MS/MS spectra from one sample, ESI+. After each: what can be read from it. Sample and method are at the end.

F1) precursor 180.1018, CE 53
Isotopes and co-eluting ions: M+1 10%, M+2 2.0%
major: 103.0543 [C8H7+ (C2H7NO2 lost)] 120.0809 [C8H10N+ (C2H4O2 lost)]
minor: 91.0542 [C7H7+ (C3H7NO2 lost)] 92.1104 93.0450 93.0701 [C7H9+ (C3H5NO2 lost)] 95.0491 [C6H7O+ (C4H7NO lost)] 122.0965 [C8H12N+ (C2H2O2 lost)] 139.0507 180.1012 [C10H14NO2+ (precursor)]
-> Ion C10H14NO2+, likely [M+H]+ of C10H13NO2; structure open. (p = 0.98). Observed at 4.8 min.
Ranked candidates for C10H13NO2 [M+H]+: Methyl l-phenylalaninate, COC(=O)C(N)Cc1ccccc1 (0.38); none of these (0.62)

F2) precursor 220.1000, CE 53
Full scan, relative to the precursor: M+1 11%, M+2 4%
major: 58.0655 [C3H8N+ (C6H10O3S lost)] 58.9953 [C2H3S+ (C7H15NO3 lost)] 59.0494 [C3H7O+ (C6H11NO2S lost)] 99.0262 [C5H7S+ (C4H11NO3 lost)] 162.0584 [C6H12NO2S+ (C3H6O lost)]
minor: 73.0108 [C3H5S+ (C6H13NO3 lost)] 86.9900 [C3H3OS+ (C6H15NO2 lost)] 116.0529 [C5H10NS+ (C4H8O3 lost)] 191.9566 220.0989 [C9H18NO3S+ (precursor)]
-> Ion C9H18NO3S+, likely [M+H]+ of C9H17NO3S; structure open. Likely class: Carboxylic acids and derivatives. (p = 0.95). Observed at 4.9 min.

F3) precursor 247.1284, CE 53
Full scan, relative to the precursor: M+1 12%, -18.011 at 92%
major: 55.0546 [C4H7+ (C6H12N2O5 lost)] 82.0652 [C5H8N+ (C5H11NO5 lost)] 124.0759 [C7H10NO+ (C3H9NO4 lost)] 128.0707 [C6H10NO2+ (C4H9NO3 lost)] 141.1021 [C7H13N2O+ (C3H6O4 lost)] 187.1080 [C8H15N2O3+ (C2H4O2 lost)] 229.1186 [C10H17N2O4+ (H2O lost)]
minor: 56.0498 [C3H6N+ (C7H13NO5 lost)] 80.0494 [C5H6N+ (C5H13NO5 lost)] 169.0974 [C8H13N2O2+ (C2H6O3 lost)]
-> Ion C10H19N2O5+, likely [M+H]+ of C10H18N2O5; structure open. Likely class: Carboxylic acids and derivatives. (p = 1.00). Observed at 4.9 min.
Ranked candidates for C10H18N2O5 [M+H]+: CC(=O)NCC(O)CCC(NC(C)=O)C(=O)O (in silico) (0.13); none of these (0.87)

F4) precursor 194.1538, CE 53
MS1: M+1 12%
major: 105.0700 [C8H9+ (C4H11NO lost)] 122.0965 [C8H12N+ (C4H8O lost)] 194.1542 [C12H20NO+ (precursor)]
minor: 53.0389 [C4H5+ (C8H15NO lost)] 55.0545 [C4H7+ (C8H13NO lost)] 79.0542 [C6H7+ (C6H13NO lost)] 92.0028 95.0491 [C6H7O+ (C6H13N lost)] 103.0542 [C8H7+ (C4H13NO lost)] 135.0443
-> Ion C12H20NO+, likely [M+H]+ of C12H19NO; structure open. Likely class: Benzene and substituted derivatives. (p = 0.99). Observed at 4.9 min.
Ranked candidates for C12H19NO [M+H]+: 2-methyl-2-(2-phenylethylamino)propan-1-ol, CC(C)(CO)NCCc1ccccc1 (in silico) (0.16); none of these (0.84)

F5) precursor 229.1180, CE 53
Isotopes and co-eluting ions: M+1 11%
major: 67.0419 70.0653 [C4H8N+ (C6H9NO4 lost)] 82.0651 [C5H8N+ (C5H9NO4 lost)] 124.0760 [C7H10NO+ (C3H7NO3 lost)] 128.0704 [C6H10NO2+ (C4H7NO2 lost)] 141.1020 [C7H13N2O+ (C3H4O3 lost)] 187.1078 [C8H15N2O3+ (C2H2O lost)] 229.1178 [C10H17N2O4+ (precursor)]
minor: 55.0546 [C4H7+ (C6H10N2O4 lost)] 144.0810
-> Composition C10H17N2O4+; not identified further. Likely class: Carboxylic acids and derivatives. (p = 0.98). Observed at 4.9 min.

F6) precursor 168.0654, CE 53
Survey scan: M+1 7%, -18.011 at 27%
major: 67.0544 [C5H7+ (C3H3NO3 lost)] 94.0652 [C6H8N+ (C2H2O3 lost)] 150.0551 [C8H8NO2+ (H2O lost)]
minor: 53.0390 [C4H5+ (C4H5NO3 lost)] 65.0389 [C5H5+ (C3H5NO3 lost)] 92.0002 92.0051 122.0601 [C7H8NO+ (CH2O2 lost)] 140.0824 168.0658 [C8H10NO3+ (precursor)]
-> Ion C8H10NO3+, likely [M+H]+ of C8H9NO3; structure open. Likely class: Pyridines and derivatives. (p = 0.97). Observed at 4.9 min.
Ranked candidates for C8H9NO3 [M+H]+: Pyridoxal, Cc1ncc(CO)c(C=O)c1O (0.10); none of these (0.90)

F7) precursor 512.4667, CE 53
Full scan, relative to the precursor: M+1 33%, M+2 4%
major: 85.0285 [C4H5O2+] 512.4672 [C31H62NO4+ (precursor)]
minor: 57.0338 [C3H5O+] 60.0811 [C3H10N+]
-> Composition C31H62NO4+; not identified further. Likely class: Fatty Acyls. (p = 1.00). Observed at 5.0 min.

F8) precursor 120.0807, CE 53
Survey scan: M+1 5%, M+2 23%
major: 52.0185 [C3H2N+ (C5H8 lost)] 56.0496 [C3H6N+ (C5H4 lost)] 74.0603 79.0292 91.0545 [C7H7+ (CH3N lost)] 92.0025 103.0544 [C8H7+ (NH3 lost)] 120.0807 [C8H10N+ (precursor)]
-> Composition C8H10N+; not identified further. Possibly formed in the source. (p = 0.97). Observed at 5.0 min.

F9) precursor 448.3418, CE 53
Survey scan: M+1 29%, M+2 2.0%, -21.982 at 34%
major: 60.0811 [C3H10N+] 67.0544 [C5H7+] 79.0543 [C6H7+] 85.0285 [C4H5O2+] 86.0318 91.0543 [C7H7+]
minor: 55.0546 [C4H7+] 81.0700 [C6H9+] 93.0699 [C7H9+] 95.0491
-> C27H45NO4, [M+H]+: CAR 20:4 or an isomer (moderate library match). Compound class: acylcarnitine. Observed at 5.1 min.

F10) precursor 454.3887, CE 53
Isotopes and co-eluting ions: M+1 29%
major: 85.0285 [C4H5O2+]
minor: 57.0339 [C3H5O+] 60.0811 [C3H10N+] 84.0808 [C5H10N+]
-> Composition C27H52NO4+; not identified further. Likely class: Fatty Acyls. (p = 1.00). Observed at 5.1 min.

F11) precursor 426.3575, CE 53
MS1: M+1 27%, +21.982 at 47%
major: 85.0285 [C4H5O2+] 86.0318
minor: 55.0546 [C4H7+] 57.0339 [C3H5O+] 60.0811 [C3H10N+]
-> Composition C25H48NO4+; not identified further. Likely class: Fatty Acyls. (p = 1.00). Observed at 5.1 min.

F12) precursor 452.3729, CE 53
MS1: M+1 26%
major: 85.0285 [C4H5O2+] 452.3737 [C27H50NO4+ (precursor)]
minor: 55.0546 [C4H7+] 57.0339 [C3H5O+] 60.0811 [C3H10N+] 67.0545 [C5H7+] 69.0700 [C5H9+] 81.0700 [C6H9+] 84.0809 [C5H10N+]
-> Composition C27H50NO4+; not identified further. Likely class: Fatty Acyls. (p = 1.00). Observed at 5.1 min.

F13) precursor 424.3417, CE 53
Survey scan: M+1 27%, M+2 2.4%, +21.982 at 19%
major: 85.0285 [C4H5O2+] 424.3424 [C25H46NO4+ (precursor)]
minor: 55.0546 [C4H7+] 57.0339 [C3H5O+] 60.0811 [C3H10N+] 67.0544 [C5H7+] 69.0701 [C5H9+] 81.0699 [C6H9+] 84.0809 [C5H10N+]
-> Composition C25H46NO4+; not identified further. (p = 1.00). Observed at 5.1 min.

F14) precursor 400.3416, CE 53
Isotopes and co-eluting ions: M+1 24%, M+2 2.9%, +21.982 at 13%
major: 85.0285 [C4H5O2+] 400.3423 [C23H46NO4+ (precursor)]
minor: 57.0338 [C3H5O+] 60.0811 [C3H10N+]
-> Composition C23H46NO4+; not identified further. Likely class: Fatty Acyls. (p = 1.00). Observed at 5.2 min.

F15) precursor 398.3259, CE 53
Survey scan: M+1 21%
major: 85.0285 [C4H5O2+] 398.3264 [C23H44NO4+ (precursor)]
minor: 57.0339 [C3H5O+] 60.0811 [C3H10N+] 84.0808 [C5H10N+]
-> Fragments are those of a acylcarnitine. Mass fits CAR 16:1, C23H43NO4, as [M+H]+. Observed at 5.2 min.

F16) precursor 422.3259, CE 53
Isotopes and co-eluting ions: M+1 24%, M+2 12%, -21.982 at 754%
major: 67.0544 [C5H7+] 85.0285 [C4H5O2+] 422.3267 [C25H44NO4+ (precursor)]
minor: 55.0546 [C4H7+] 57.0339 [C3H5O+] 60.0811 [C3H10N+] 79.0544 [C6H7+] 81.0700 [C6H9+] 91.0544 [C7H7+] 95.0856 [C7H11+]
-> Composition C25H44NO4+; not identified further. Likely class: Fatty Acyls. (p = 1.00). Observed at 5.2 min.

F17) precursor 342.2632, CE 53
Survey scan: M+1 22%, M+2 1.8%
major: 85.0285 [C4H5O2+] 342.2639 [C19H36NO4+ (precursor)]
minor: 55.0182 [C3H3O+] 58.0655 [C3H8N+] 92.0020
-> Level 3: CAR 12:1 | C19H35NO4 | [M+H]+. Observed at 5.2 min.

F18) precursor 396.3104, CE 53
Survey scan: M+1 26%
major: 85.0285 [C4H5O2+] 396.3108 [C23H42NO4+ (precursor)]
minor: 55.0546 [C4H7+] 57.0339 [C3H5O+] 60.0811 [C3H10N+] 67.0544 [C5H7+] 69.0700 [C5H9+] 81.0699 [C6H9+] 84.0808 [C5H10N+] 91.0542 [C7H7+]
-> Composition C23H42NO4+; not identified further. Likely class: Fatty Acyls. (p = 1.00). Observed at 5.2 min.

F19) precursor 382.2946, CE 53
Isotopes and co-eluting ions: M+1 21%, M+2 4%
major: 69.0700 [C5H9+] 85.0285 [C4H5O2+] 382.2953 [C22H40NO4+ (precursor)]
minor: 55.0546 [C4H7+] 57.0339 [C3H5O+] 58.0655 60.0811 [C3H10N+] 67.0544 [C5H7+] 81.0699 [C6H9+] 109.1012 [C8H13+]
-> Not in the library, but it fragments like CAR 18:2 offset by -42.0470 = -C3H6. Ion C22H40NO4+, neutral C22H39NO4. Suggests C3H6 fewer (shorter chain). The formula is firmer than the structure. Observed at 5.2 min.

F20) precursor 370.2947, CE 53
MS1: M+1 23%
major: 85.0285 [C4H5O2+]
minor: 57.0338 [C3H5O+] 60.0811 [C3H10N+]
-> Composition C21H40NO4+; not identified further. Likely class: Fatty Acyls. (p = 1.00). Observed at 5.3 min.

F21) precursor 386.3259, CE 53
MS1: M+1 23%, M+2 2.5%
major: 85.0285 [C4H5O2+] 386.3264 [C22H44NO4+ (precursor)]
minor: 57.0338 [C3H5O+] 60.0811 [C3H10N+]
-> Fragments are those of a acylcarnitine. Mass fits CAR 15:0, C22H43NO4, as [M+H]+. Observed at 5.3 min.

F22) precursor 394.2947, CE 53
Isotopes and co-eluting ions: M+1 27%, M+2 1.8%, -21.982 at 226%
major: 85.0285 [C4H5O2+] 394.2954 [C23H40NO4+ (precursor)]
minor: 57.0339 [C3H5O+] 60.0811 [C3H10N+] 67.0544 [C5H7+] 79.0543 [C6H7+] 81.0700 [C6H9+] 91.0542 [C7H7+] 93.0700 [C7H9+] 95.0493 [C6H7O+]
-> Composition C23H40NO4+; not identified further. Likely class: Fatty Acyls. (p = 1.00). Observed at 5.3 min.

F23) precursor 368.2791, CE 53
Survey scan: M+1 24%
major: 85.0285 [C4H5O2+] 368.2795 [C21H38NO4+ (precursor)]
minor: 55.0546 [C4H7+] 57.0339 [C3H5O+] 60.0811 [C3H10N+] 67.0544 [C5H7+] 69.0700 [C5H9+] 81.0699 [C6H9+]
-> CAR 14:2, C21H37NO4, [M+H]+; acylcarnitine by its class-specific fragments. Observed at 5.3 min.

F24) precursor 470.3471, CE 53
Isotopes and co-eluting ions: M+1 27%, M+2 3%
major: 67.0544 [C5H7+] 85.0285 [C4H5O2+] 470.3478 [C26H48NO6+ (precursor)]
minor: 55.0547 [C4H7+] 60.0811 [C3H10N+] 79.0543 [C6H7+] 81.0699 [C6H9+] 91.0543 [C7H7+] 93.0699 [C7H9+] 95.0857 [C7H11+]
-> Fragments are those of a acylcarnitine. Mass fits CAR 19:2;O2, C26H47NO6, as [M+H]+. Observed at 5.3 min.

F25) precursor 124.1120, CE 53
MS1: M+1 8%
major: 107.0856 [C8H11+ (NH3 lost)] 124.1122 [C8H14N+ (precursor)]
minor: 55.0544 [C4H7+ (C4H7N lost)] 79.0543 [C6H7+ (C2H7N lost)] 81.0530 94.0651 [C6H8N+ (C2H6 lost)] 96.0806 [C6H10N+ (C2H4 lost)] 108.0807 [C7H10N+ (CH4 lost)] 109.0888 122.0963
-> Ion C8H14N+, likely [M+H]+ of C8H13N; structure open. (p = 0.71). Observed at 5.3 min.

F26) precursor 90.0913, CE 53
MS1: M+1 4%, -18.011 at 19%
major: 72.0809 [C4H10N+ (H2O lost)] 90.0914 [C4H12NO+ (precursor)]
minor: 70.0653
-> Composition C4H12NO+; not identified further. Likely class: Organonitrogen compounds. Possibly formed in the source. (p = 1.00). Observed at 5.4 min.

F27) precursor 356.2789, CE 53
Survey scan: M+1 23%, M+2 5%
major: 85.0285 [C4H5O2+] 356.2797 [C20H38NO4+ (precursor)]
minor: 55.0547 [C4H7+] 57.0338 [C3H5O+] 60.0811 [C3H10N+] 72.0809 [C4H10N+]
-> acylcarnitine; CAR 13:1; C20H37NO4; [M+H]+. Observed at 5.4 min.

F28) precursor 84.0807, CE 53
major: 56.0497 [C3H6N+ (C2H4 lost)] 63.0656 65.9851 84.0808 [C5H10N+ (precursor)]
-> Composition C5H10N+; not identified further. Possibly formed in the source. (p = 1.00). Observed at 5.4 min.

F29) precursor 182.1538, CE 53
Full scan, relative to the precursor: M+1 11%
major: 58.0653 [C3H8N+ (C8H12O lost)] 83.0491 [C5H7O+ (C6H13N lost)] 92.0043 182.1538 [C11H20NO+ (precursor)]
minor: 55.0546 [C4H7+ (C7H13NO lost)] 77.8725 96.0254 124.1116 [C8H14N+ (C3H6O lost)] 139.1119 [C9H15O+ (C2H5N lost)]
-> Composition C11H20NO+; not identified further. (p = 0.99). Observed at 5.5 min.
Ranked candidates for C11H20NO [M]+: CC(C)=CC(=O)C1CCC[N+]1(C)C (in silico) (0.10); none of these (0.90)

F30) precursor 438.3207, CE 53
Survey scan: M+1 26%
major: 67.0544 [C5H7+] 79.0543 [C6H7+] 81.0700 [C6H9+] 85.0284 [C4H5O2+] 91.0543 [C7H7+] 438.3217 [C25H44NO5+ (precursor)]
minor: 55.0547 [C4H7+] 60.0810 [C3H10N+] 95.0856 [C7H11+] 105.0700 [C8H9+]
-> Level 3: CAR 18:3;O | C25H43NO5 | [M+H]+. Observed at 5.5 min.

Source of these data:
MS platform: Thermo Q Exactive Orbitrap
Preparation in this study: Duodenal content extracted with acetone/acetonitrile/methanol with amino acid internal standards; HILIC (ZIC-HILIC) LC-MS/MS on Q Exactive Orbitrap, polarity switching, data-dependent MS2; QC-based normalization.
This injection: run type: pooled QC; sample source: Quality Control; material: Duodenum; treatment group: Quality Control; chromatography: HILIC; Merck SeQuant ZIC-HILIC (150 x 2.1 mm, 5 µm)
Title: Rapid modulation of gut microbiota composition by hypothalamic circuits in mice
